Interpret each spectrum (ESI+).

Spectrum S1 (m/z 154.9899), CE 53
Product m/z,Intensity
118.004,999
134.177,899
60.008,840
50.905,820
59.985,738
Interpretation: Not annotated. RT = 22.2 min

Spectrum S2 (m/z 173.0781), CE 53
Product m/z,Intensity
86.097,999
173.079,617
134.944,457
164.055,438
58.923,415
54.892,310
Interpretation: Unknown. RT = 19.9 min

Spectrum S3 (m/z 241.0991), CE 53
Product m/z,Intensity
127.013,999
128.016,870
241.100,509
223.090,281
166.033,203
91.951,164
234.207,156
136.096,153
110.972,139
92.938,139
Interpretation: Unassigned. RT = 23.9 min

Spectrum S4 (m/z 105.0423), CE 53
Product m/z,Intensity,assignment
64.016,999,C2H3NNa+ (C2H3N lost)
79.055,531,
Interpretation: Composition C4H6N2Na+; not identified further. This ion alone may not settle the call. Estimated probability 0.95. RT = 17.7 min

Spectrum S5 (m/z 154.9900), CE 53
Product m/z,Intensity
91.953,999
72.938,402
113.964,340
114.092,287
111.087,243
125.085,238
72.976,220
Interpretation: No confident match or formula. RT = 19.0 min

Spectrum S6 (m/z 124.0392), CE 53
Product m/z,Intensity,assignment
124.040,999,C6H6NO2+ precursor
96.045,431,C5H6NO+ (CO lost)
80.050,385,C5H6N+ (CO2 lost)
81.053,219,
Interpretation: Ion C6H6NO2+, likely [M+H]+ of C6H5NO2; structure open. Estimated probability 0.97. RT = 22.3 min.
Candidates for C6H5NO2 [M+H]+, with the chance of each: nicotinic acid, O=C(O)c1cccnc1 (32%) | Isonicotinic acid, O=C(O)c1ccncc1 (18%) | other (50%)

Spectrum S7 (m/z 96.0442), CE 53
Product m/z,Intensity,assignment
96.045,999,C5H6NO+ precursor
79.042,351,C5H5N+•
68.050,82,C4H6N+ (CO lost)
54.034,78,C3H4N+ (C2H2O lost)
55.038,73,
Interpretation: Composition C5H6NO+; not identified further. Possibly formed in the source. Estimated probability 1.00. RT = 24.3 min

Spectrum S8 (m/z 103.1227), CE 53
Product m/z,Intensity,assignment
72.081,999,C4H10N+ (CH5N lost)
58.066,832,C3H8N+ (C2H7N lost)
60.081,265,C3H10N+ (C2H5N lost)
67.084,73,
70.975,63,
Interpretation: Ion C5H15N2+, likely [M+H]+ of C5H14N2; structure open. Estimated probability 0.98. RT = 20.3 min

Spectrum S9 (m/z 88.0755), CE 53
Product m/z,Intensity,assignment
88.076,999,C4H10NO+ precursor
70.065,393,C4H8N+ (H2O lost)
71.013,269,
Interpretation: Ion C4H10NO+, likely [M+H]+ of C4H9NO; structure open. Estimated probability 0.93. RT = 17.7 min.
Candidates for C4H9NO [M+H]+, with the chance of each: 2-(1-Aziridinyl)ethanol, OCCN1CC1 (17%) | pyrrolidin-3-ol, OC1CCNC1 (6%) | Morpholine, C1COCCN1 (6%) | 3-aminobutan-2-one, CC(=O)C(C)N (4%) | other (67%)

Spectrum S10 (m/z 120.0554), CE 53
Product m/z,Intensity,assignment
52.019,999,C3H2N+ (C3H4N2 lost)
96.925,480,
65.929,416,
Interpretation: Composition C6H6N3+; not identified further. Estimated probability 0.90. RT = 27.6 min

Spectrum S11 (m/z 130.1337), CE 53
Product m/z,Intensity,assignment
84.081,999,C5H10N+ (CH6N2 lost)
72.081,857,C4H10N+ (C2H6N2 lost)
74.097,259,C4H12N+ (C2H4N2 lost)
113.107,234,C6H13N2+ (NH3 lost)
57.070,230,C4H9+ (C2H7N3 lost)
59.061,179,C2H7N2+ (C4H9N lost)
70.065,158,C4H8N+ (C2H8N2 lost)
56.050,98,C3H6N+ (C3H10N2 lost)
88.040,72,
82.065,71,
85.041,67,
Interpretation: Ion C6H16N3+, likely [M+H]+ of C6H15N3; structure open. Likely class: Organonitrogen compounds. Estimated probability 0.98. RT = 18.7 min.
Candidates for C6H15N3 [M+H]+, with the chance of each: N=CCNCCCCN (in silico) (20%) | other (80%)

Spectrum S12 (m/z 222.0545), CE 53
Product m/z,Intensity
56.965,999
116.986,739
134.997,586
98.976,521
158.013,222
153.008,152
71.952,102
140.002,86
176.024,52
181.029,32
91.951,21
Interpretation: Unknown. RT = 20.0 min

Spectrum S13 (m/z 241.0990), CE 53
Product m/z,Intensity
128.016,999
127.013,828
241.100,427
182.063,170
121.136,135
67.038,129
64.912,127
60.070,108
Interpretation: No confident match or formula. RT = 20.9 min

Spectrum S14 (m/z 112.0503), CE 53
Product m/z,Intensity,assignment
112.051,999,C4H6N3O+ precursor
95.024,561,C4H3N2O+ (NH3 lost)
84.081,167,
56.050,97,C3H6N+ (CN2O lost)
70.065,94,
96.045,84,
68.013,80,C3H2NO+ (CH4N2 lost)
65.989,76,
Interpretation: Ion C4H6N3O+, likely [M+H]+ of C4H5N3O; structure open. Estimated probability 0.96. RT = 17.7 min.
Candidates for C4H5N3O [M+H]+, with the chance of each: Cytosine, N=c1ccnc(O)[nH]1 (30%) | other (70%)

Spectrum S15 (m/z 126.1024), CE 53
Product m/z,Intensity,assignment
109.076,999,C6H9N2+ (NH3 lost)
68.050,206,C4H6N+ (C2H6N2 lost)
126.103,151,C6H12N3+ precursor
67.042,125,
97.076,98,C5H9N2+ (CH3N lost)
81.045,53,C4H5N2+ (C2H7N lost)
71.893,46,
Interpretation: Ion C6H12N3+, likely [M+H]+ of C6H11N3; structure open. Estimated probability 1.00. RT = 18.7 min

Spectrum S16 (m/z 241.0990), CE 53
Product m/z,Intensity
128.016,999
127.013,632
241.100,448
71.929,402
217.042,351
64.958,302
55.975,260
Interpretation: Not annotated. RT = 27.4 min

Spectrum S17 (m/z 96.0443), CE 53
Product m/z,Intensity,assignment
96.045,999,C5H6NO+ precursor
79.042,249,C5H5N+•
55.038,71,
93.002,56,
91.068,49,
77.934,45,
Interpretation: Composition C5H6NO+; not identified further. Possibly formed in the source. Estimated probability 0.92. RT = 23.4 min

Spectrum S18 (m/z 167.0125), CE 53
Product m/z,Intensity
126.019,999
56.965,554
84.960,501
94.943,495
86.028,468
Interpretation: Unassigned. RT = 18.9 min

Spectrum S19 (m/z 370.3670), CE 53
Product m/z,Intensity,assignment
370.368,999,C23H48NO2+ precursor
311.295,911,C20H39O2+ (C3H9N lost)
57.070,368,C4H9+
61.911,350,
165.203,313,
Interpretation: Composition C23H48NO2+; not identified further. Estimated probability 0.94. RT = 28.9 min

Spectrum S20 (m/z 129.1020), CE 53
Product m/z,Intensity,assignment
84.081,999,C5H10N+ (CH3NO lost)
129.103,576,C6H13N2O+ precursor
88.076,547,C4H10NO+ (C2H3N lost)
112.112,380,
112.100,336,
83.061,231,C4H7N2+ (C2H6O lost)
83.069,184,
56.050,150,C3H6N+ (C3H7NO lost)
55.055,136,C4H7+ (C2H6N2O lost)
70.065,111,C4H8N+ (C2H5NO lost)
85.989,103,
71.013,92,
Interpretation: Composition C6H13N2O+; not identified further. Estimated probability 1.00. RT = 17.5 min

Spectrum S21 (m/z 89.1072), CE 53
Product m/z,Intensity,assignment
72.081,999,C4H10N+ (NH3 lost)
72.045,188,
71.069,83,
Interpretation: [M+H]+ of C4H12N2: Putrescine, NCCCCN. Estimated probability 0.91. RT = 21.3 min.
Candidates for C4H12N2 [M+H]+, with the chance of each: Putrescine, NCCCCN (91%) | other (9%)

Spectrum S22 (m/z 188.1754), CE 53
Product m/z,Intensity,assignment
171.149,999,C9H19N2O+ (NH3 lost)
72.081,936,C4H10N+ (C5H12N2O lost)
188.177,919,C9H22N3O+ precursor
58.066,759,C3H8N+ (C6H14N2O lost)
114.092,709,C6H12NO+ (C3H10N2 lost)
84.081,692,C5H10N+ (C4H12N2O lost)
112.112,401,C7H14N+ (C2H8N2O lost)
60.015,219,
Interpretation: [M+H]+ of N8-Acetylspermidine (C9H21N3O); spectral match. CC(O)=NCCCCNCCCN. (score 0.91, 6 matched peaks). RT = 19.7 min

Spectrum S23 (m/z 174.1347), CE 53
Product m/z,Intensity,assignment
70.065,999,C4H8N+ (C2H8N4O lost)
174.136,111,C6H16N5O+ precursor
132.081,66,
60.056,59,
153.928,58,
112.088,52,C5H10N3+ (CH6N2O lost)
Interpretation: Ion C6H16N5O+, likely [M+H]+ of C6H15N5O; structure open. Estimated probability 0.99. RT = 22.1 min.
Candidates for C6H15N5O [M+H]+, with the chance of each: 2-amino-5-carbamimidamidopentanimidic acid, N=C(N)NCCCC(N)C(N)=O (23%) | other (77%)

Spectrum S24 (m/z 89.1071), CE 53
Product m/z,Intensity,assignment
72.081,999,C4H10N+ (NH3 lost)
72.045,135,
71.069,32,
62.079,21,
Interpretation: [M+H]+ of C4H12N2: Putrescine, NCCCCN. Estimated probability 0.91. RT = 21.7 min.
Candidates for C4H12N2 [M+H]+, with the chance of each: Putrescine, NCCCCN (91%) | other (9%)

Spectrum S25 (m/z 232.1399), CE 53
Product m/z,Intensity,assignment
70.065,999,C4H8N+ (C4H10N4O3 lost)
232.141,342,C8H18N5O3+ precursor
175.119,110,C6H15N4O2+ (C2H3NO lost)
60.056,102,
116.071,94,C5H10NO2+ (C3H8N4O lost)
173.093,71,C7H13N2O3+ (CH5N3 lost)
72.081,61,C4H10N+ (C4H8N4O3 lost)
97.989,58,
88.991,57,
Interpretation: Ion C8H18N5O3+, likely [M+H]+ of C8H17N5O3; structure open. Estimated probability 0.96. RT = 18.2 min

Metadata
Species: Rattus norvegicus
Instrument: Thermo Q Exactive Orbitrap
Treatment: fluoxetine
Time: 3 weeks treatment
Material: serum
Dose: 15 mg/kg/day
Health: control (group housed)
Sample: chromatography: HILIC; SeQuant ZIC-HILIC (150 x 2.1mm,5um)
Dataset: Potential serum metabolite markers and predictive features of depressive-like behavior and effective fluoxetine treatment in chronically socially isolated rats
